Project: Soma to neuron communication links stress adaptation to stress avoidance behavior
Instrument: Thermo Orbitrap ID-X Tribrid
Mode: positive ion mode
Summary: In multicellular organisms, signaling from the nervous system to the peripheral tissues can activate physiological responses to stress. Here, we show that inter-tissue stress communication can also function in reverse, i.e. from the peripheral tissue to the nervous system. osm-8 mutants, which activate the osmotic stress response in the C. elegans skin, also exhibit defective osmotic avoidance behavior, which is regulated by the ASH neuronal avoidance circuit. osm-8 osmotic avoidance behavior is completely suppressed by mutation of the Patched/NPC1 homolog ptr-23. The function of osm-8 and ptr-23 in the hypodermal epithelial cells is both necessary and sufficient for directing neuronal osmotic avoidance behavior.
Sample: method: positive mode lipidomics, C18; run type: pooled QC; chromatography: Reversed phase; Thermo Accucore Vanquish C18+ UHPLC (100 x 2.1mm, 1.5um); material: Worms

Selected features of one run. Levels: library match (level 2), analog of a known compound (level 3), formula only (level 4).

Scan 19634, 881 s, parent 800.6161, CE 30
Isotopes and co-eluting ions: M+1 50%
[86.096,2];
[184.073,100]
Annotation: Ion C45H87NO8P+, likely [M+H]+ of C45H86NO8P; structure open. (p = 0.98).
Peak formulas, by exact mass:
  184.073 C5H15NO4P+

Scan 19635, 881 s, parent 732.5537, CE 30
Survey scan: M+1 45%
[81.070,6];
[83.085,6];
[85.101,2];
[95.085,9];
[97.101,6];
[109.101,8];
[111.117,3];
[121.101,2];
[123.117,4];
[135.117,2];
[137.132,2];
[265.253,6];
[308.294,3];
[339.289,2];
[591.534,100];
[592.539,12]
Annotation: Level 3: PE 35:1 | C40H78NO8P | [M+H]+. Only the total of carbons and double bonds is known.
Peak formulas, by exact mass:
  591.534 C38H71O4+
  265.253 C18H33O+
  123.117 C9H15+
  109.101 C8H13+
  97.101 C7H13+
  95.085 C7H11+
  83.085 C6H11+
  81.070 C6H9+

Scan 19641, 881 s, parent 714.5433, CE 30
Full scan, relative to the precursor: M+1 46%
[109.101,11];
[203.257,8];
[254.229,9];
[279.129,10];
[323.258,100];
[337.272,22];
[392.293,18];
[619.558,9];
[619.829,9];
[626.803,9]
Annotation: Composition C40H77NO7P+; not identified further. (p = 1.00).
Peak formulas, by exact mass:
  392.293 C27H38NO+
  323.258 C20H35O3+
  109.101 C8H13+

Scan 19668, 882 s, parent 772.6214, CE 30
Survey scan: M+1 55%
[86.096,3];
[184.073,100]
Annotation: Lipid PC O-36:2 (C44H86NO7P, [M+H]+); chains and positions are not fixed. (p = 0.96).
Peak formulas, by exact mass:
  184.073 C5H15NO4P+

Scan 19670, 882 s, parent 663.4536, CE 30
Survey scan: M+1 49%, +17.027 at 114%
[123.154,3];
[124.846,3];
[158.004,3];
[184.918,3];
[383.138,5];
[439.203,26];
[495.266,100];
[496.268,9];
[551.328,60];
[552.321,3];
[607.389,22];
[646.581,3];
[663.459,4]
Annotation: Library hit: Tris(2,4-di-tert-butylphenyl)phosphate; C42H63O4P; [M+H]+; c1cc(OP(=O)(Oc2ccc(C(C)(C)C)cc2C(C)(C)C)Oc2ccc(C(C)(C)C)cc2C(C)(C)C)c(C(C)(C)C)cc1C(C)(C)C.
Peak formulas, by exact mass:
  663.459 C42H64O4P+ (precursor)
  607.389 C38H56O4P+
  551.328 C34H48O4P+
  495.266 C30H40O4P+
  439.203 C26H32O4P+

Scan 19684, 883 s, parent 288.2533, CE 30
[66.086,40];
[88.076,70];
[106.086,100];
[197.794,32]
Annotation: Ion C16H34NO3+, likely [M+H]+ of C16H33NO3; structure open. (p = 0.93).
Candidates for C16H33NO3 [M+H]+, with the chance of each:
  0.32 Lauryl diethanolamide, CCCCCCCCCCCC(=O)N(CCO)CCO
  0.68 other
Peak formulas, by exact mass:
  106.086 C4H12NO2+
  88.076 C4H10NO+

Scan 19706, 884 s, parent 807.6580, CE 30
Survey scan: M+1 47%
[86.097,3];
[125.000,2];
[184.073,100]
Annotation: Composition C44H92N2O8P+; not identified further. (p = 1.00).
Peak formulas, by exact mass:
  184.073 C5H15NO4P+

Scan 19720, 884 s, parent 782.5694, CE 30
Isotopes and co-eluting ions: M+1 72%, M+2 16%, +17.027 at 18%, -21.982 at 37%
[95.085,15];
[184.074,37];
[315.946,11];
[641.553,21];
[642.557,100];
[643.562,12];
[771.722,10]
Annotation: Composition C44H81NO8P+; not identified further. (p = 0.97).
Peak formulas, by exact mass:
  642.557 C38H77NO4P+
  95.085 C7H11+

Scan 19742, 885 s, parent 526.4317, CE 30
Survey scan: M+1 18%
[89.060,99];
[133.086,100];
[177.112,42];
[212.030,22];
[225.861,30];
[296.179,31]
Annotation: Ion C27H60NO8+, likely [M+NH4]+ of C27H56O8; structure open. (p = 0.92).
Candidates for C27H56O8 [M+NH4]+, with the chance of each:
  0.19 CCCCCCCCCCCCCOCCOCCOCCOCCOCCOCCOCCO
  0.10 CCCCCCCCCCCC(C)OCCOCCOCCOCCOCCOCCOCCO (in silico)
  0.71 other

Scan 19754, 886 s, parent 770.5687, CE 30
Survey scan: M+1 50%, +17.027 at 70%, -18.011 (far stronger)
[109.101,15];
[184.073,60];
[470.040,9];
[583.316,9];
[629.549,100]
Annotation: Composition C43H81NO8P+; not identified further. Likely class: Glycerophospholipids. (p = 1.00).
Peak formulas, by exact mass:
  629.549 C41H73O4+
  184.073 C5H15NO4P+
  109.101 C8H13+

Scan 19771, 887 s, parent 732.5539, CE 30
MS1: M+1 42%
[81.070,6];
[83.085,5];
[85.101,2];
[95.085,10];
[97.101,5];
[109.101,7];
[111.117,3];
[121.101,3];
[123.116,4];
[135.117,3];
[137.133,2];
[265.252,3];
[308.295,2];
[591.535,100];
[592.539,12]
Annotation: phosphatidylethanolamine; PE 35:1; C40H78NO8P; [M+H]+. Only the total of carbons and double bonds is known.
Peak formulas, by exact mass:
  591.535 C38H71O4+
  123.116 C9H15+
  109.101 C8H13+
  97.101 C7H13+
  95.085 C7H11+
  83.085 C6H11+
  81.070 C6H9+

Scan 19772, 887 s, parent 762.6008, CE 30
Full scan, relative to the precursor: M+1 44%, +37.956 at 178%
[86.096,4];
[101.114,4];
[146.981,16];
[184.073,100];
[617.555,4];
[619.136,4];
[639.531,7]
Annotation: Lipid PC 34:0 (C42H84NO8P, [M+H]+); chains and positions are not fixed. (p = 0.99).
Peak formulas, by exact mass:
  639.531 C35H76O7P+
  184.073 C5H15NO4P+

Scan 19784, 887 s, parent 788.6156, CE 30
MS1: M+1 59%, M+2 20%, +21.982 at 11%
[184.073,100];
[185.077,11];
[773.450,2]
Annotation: phosphatidylcholine; PC 36:1; C44H86NO8P; [M+H]+.
Peak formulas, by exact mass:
  184.073 C5H15NO4P+

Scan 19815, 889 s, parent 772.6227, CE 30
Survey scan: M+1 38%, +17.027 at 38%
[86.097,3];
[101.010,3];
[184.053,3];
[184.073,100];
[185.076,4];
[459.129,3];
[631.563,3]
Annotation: Lipid: PC O-36:2 (C44H86NO7P, [M+H]+). Only the total of carbons and double bonds is known.
Peak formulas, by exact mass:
  184.073 C5H15NO4P+

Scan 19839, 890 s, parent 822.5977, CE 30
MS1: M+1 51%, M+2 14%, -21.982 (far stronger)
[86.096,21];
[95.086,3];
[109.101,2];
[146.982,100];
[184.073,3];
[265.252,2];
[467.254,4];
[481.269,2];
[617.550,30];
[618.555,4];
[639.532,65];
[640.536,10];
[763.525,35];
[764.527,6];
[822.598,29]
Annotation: Tentative composition C45H86NNaO8P+.
Peak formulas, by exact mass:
  822.598 C45H86NNaO8P+ (precursor)
  763.525 C42H77NaO8P+
  617.550 C40H73O4+
  467.254 C23H41NaO6P+
  146.982 C2H5NaO4P+
  86.096 C5H12N+

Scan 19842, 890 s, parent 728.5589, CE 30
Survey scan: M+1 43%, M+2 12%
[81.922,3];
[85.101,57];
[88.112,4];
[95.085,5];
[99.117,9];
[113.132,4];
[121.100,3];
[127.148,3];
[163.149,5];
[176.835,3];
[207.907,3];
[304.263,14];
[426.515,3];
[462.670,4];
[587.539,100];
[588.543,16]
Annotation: Ion C41H79NO7P+, likely [M+H]+ of C41H78NO7P; structure open. (p = 0.97).
Peak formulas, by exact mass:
  587.539 C39H71O3+
  304.263 C20H34NO+
  163.149 C12H19+
  113.132 C8H17+
  99.117 C7H15+
  95.085 C7H11+
  85.101 C6H13+

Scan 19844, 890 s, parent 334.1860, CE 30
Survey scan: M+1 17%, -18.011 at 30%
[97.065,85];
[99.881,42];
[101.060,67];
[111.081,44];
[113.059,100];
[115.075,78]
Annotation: Composition C15H28NO7+; not identified further. (p = 0.97).
Peak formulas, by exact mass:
  115.075 C6H11O2+
  113.059 C6H9O2+
  111.081 C7H11O+
  101.060 C5H9O2+
  97.065 C6H9O+

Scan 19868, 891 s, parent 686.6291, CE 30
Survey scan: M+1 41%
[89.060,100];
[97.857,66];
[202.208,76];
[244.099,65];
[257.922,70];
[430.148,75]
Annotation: Unknown.
